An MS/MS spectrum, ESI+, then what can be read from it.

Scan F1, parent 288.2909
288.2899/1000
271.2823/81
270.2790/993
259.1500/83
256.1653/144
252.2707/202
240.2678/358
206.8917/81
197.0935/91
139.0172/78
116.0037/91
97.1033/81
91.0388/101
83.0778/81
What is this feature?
Ion formula C17H38NO2+; adduct and structure open. (p = 0.96). Eluted at 319 s.
Annotated peaks: 240.2678 C16H34N+ (CH4O2 lost); 270.2790 C17H36NO+ (H2O lost); 288.2899 C17H38NO2+ (precursor)

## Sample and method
Source: Homo sapiens
MS platform: impact
Preparation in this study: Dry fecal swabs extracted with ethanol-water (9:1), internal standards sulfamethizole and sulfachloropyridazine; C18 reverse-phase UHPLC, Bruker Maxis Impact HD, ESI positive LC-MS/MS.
Sample: clinical group: healthy; extract: ethanol-water (9:1); material: feces; time: day 18; method: C18 reverse phase, ESI positive, Maxis Impact HD
Project: Malawi Legume Study
Repository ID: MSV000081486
